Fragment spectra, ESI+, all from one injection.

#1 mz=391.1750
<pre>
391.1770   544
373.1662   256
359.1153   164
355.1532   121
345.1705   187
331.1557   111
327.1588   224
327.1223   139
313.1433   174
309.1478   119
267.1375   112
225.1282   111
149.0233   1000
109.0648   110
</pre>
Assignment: Assigned ions: 373.1662 C21H25O6+, 345.1705 C20H25O5+, 327.1588 C20H23O4+, 149.0233 C8H5O3+. Composition C21H27O7+; not identified further. (p = 1.00). It comes off at 367 s.

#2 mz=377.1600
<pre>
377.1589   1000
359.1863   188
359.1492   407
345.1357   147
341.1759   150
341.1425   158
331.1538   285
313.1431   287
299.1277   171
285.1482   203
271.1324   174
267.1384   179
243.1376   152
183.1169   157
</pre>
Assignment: Main product ions: 359.1492 C20H23O6+, 331.1538 C19H23O5+, 313.1431 C19H21O4+, 285.1482 C18H21O3+. Composition C20H25O7+; not identified further. (p = 1.00). It comes off at 368 s.

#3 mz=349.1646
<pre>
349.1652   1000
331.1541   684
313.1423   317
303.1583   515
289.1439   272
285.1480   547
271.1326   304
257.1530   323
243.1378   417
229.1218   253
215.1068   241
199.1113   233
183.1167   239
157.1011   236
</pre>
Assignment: Peaks explained: 331.1541 C19H23O5+, 303.1583 C18H23O4+, 285.1480 C18H21O3+. C19H25O6+; most likely C19H24O6 as [M+H]+. No structure assigned. (p = 0.89). It comes off at 369 s.

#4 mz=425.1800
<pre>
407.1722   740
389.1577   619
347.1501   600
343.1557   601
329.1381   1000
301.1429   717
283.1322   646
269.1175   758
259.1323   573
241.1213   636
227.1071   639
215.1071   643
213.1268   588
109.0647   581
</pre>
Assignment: Fragment formulas: 329.1381 C19H21O5+, 301.1429 C18H21O4+, 283.1322 C18H19O3+, 215.1071 C14H15O2+. C21H29O9+; most likely C21H28O9 as [M+H]+. No structure assigned. (p = 0.93). It comes off at 370 s.

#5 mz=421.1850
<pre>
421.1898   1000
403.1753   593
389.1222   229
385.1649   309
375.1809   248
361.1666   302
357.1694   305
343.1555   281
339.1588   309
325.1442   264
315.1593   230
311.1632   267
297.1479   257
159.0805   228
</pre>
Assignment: Peaks explained: 403.1753 C22H27O7+, 385.1649 C22H25O6+, 339.1588 C21H23O4+. C22H29O8+; most likely C22H28O8 as [M+H]+. No structure assigned. (p = 0.86). It comes off at 370 s.

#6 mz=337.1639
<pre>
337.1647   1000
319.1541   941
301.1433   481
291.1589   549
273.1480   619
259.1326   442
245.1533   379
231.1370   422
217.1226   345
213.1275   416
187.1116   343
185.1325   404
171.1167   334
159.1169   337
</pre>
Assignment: C18H25O6+; most likely C18H24O6 as [M+H]+. No structure assigned. (p = 0.94). It comes off at 370 s.

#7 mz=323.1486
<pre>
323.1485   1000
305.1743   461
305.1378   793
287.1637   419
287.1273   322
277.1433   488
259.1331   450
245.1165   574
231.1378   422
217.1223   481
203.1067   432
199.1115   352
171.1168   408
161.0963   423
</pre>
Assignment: Assigned ions: 305.1378 C17H21O5+, 277.1433 C16H21O4+, 259.1331 C16H19O3+, 245.1165 C15H17O3+, 217.1223 C14H17O2+, 203.1067 C13H15O2+. C17H23O6+; most likely C17H22O6 as [M+H]+. No structure assigned. (p = 0.88). It comes off at 370 s.

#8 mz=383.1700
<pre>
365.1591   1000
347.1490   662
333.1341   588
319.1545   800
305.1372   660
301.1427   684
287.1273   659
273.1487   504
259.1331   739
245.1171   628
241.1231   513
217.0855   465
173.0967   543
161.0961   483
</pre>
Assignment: Fragment formulas: 365.1591 C19H25O7+, 347.1490 C19H23O6+, 319.1545 C18H23O5+, 305.1372 C17H21O5+, 301.1427 C18H21O4+, 259.1331 C16H19O3+. C19H27O8+; most likely C19H26O8 as [M+H]+. No structure assigned. (p = 0.94). It comes off at 371 s.

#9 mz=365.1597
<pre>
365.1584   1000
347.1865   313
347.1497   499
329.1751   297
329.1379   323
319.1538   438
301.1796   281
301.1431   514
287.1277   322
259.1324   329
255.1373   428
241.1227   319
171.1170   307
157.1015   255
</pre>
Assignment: Assigned ions: 347.1497 C19H23O6+, 319.1538 C18H23O5+, 301.1431 C18H21O4+, 255.1373 C17H19O2+. Composition C19H25O7+; not identified further. (p = 1.00). It comes off at 373 s.

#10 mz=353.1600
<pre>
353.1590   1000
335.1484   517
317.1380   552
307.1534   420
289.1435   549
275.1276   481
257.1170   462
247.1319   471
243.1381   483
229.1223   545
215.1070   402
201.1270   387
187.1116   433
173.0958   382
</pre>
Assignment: Main product ions: 335.1484 C18H23O6+, 317.1380 C18H21O5+, 289.1435 C17H21O4+, 229.1223 C15H17O2+. C18H25O7+; most likely C18H24O7 as [M+H]+. No structure assigned. (p = 0.93). It comes off at 373 s.

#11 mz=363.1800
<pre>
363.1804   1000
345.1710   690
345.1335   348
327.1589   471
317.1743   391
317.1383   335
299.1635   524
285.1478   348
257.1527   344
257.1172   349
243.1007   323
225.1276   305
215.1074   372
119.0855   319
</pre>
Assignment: Assigned ions: 345.1710 C20H25O5+, 327.1589 C20H23O4+, 299.1635 C19H23O3+. C20H27O6+; most likely C20H26O6 as [M+H]+. No structure assigned. (p = 0.89). It comes off at 375 s.

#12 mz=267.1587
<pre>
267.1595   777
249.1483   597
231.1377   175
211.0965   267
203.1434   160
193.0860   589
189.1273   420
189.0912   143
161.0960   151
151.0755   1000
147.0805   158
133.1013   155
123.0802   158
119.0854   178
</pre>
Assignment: Assigned ions: 249.1483 C15H21O3+, 193.0860 C11H13O3+, 151.0755 C9H11O2+. C15H23O4+; most likely C15H22O4 as [M+H]+. No structure assigned. (p = 0.79). It comes off at 376 s.

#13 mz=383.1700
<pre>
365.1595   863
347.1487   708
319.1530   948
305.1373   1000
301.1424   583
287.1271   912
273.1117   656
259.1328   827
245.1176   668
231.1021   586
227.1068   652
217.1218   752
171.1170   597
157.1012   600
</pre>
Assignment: Composition C19H27O8+; not identified further. (p = 1.00). It comes off at 377 s.

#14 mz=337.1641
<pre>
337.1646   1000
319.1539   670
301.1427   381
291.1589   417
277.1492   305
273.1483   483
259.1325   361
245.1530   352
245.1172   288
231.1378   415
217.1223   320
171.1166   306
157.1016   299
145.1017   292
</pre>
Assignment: Fragment formulas: 319.1539 C18H23O5+, 291.1589 C17H23O4+, 273.1483 C17H21O3+, 231.1378 C15H19O2+. Composition C18H25O6+; not identified further. (p = 1.00). It comes off at 377 s.

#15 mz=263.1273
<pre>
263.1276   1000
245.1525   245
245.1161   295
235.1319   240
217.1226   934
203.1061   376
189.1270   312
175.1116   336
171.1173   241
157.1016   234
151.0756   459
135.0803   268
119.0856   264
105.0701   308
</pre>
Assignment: Fragment formulas: 217.1226 C14H17O2+, 151.0756 C9H11O2+. Composition C15H19O4+; not identified further. (p = 1.00). It comes off at 379 s.

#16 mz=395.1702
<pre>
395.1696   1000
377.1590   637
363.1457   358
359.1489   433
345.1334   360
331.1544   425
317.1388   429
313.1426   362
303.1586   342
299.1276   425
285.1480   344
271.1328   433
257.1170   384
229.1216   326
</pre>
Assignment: Peaks explained: 377.1590 C20H25O7+, 359.1489 C20H23O6+, 331.1544 C19H23O5+, 317.1388 C18H21O5+, 299.1276 C18H19O4+, 271.1328 C17H19O3+. C20H27O8+; most likely C20H26O8 as [M+H]+. No structure assigned. (p = 0.96). It comes off at 380 s.

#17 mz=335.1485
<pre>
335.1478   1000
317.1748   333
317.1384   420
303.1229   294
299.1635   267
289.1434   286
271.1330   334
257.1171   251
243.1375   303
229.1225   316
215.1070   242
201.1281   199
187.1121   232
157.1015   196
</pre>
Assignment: Main product ions: 317.1384 C18H21O5+, 303.1229 C17H19O5+, 289.1434 C17H21O4+, 271.1330 C17H19O3+, 243.1375 C16H19O2+, 229.1225 C15H17O2+. Composition C18H23O6+; not identified further. (p = 1.00). It comes off at 381 s.

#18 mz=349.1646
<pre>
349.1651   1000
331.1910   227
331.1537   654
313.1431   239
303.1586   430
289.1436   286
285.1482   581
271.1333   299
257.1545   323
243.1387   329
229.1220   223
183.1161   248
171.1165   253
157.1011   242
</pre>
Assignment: Fragment formulas: 331.1537 C19H23O5+, 285.1482 C18H21O3+. Composition C19H25O6+; not identified further. (p = 1.00). It comes off at 381 s.

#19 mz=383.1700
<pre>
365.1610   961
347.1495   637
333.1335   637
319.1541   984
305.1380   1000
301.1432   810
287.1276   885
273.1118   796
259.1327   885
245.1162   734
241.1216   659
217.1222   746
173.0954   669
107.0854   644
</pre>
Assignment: Fragments: 365.1610 C19H25O7+, 319.1541 C18H23O5+, 305.1380 C17H21O5+, 259.1327 C16H19O3+. Composition C19H27O8+; not identified further. (p = 1.00). It comes off at 383 s.

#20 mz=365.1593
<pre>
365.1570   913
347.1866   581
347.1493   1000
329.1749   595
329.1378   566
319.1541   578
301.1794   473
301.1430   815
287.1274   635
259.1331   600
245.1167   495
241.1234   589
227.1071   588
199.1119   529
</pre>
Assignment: Assigned ions: 347.1493 C19H23O6+, 319.1541 C18H23O5+, 301.1430 C18H21O4+, 287.1274 C17H19O4+, 259.1331 C16H19O3+, 227.1071 C15H15O2+. Composition C19H25O7+; not identified further. (p = 1.00). It comes off at 385 s.

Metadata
Source given for the study: environmental samples
Mass spectrometer: Q Exactive
Preparation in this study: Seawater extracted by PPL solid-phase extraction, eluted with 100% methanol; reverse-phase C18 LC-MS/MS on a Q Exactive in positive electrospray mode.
Material: seawater dissolved organic matter
Latitude and longitude as deposited: 34.85 N, 121.59 W
Extract: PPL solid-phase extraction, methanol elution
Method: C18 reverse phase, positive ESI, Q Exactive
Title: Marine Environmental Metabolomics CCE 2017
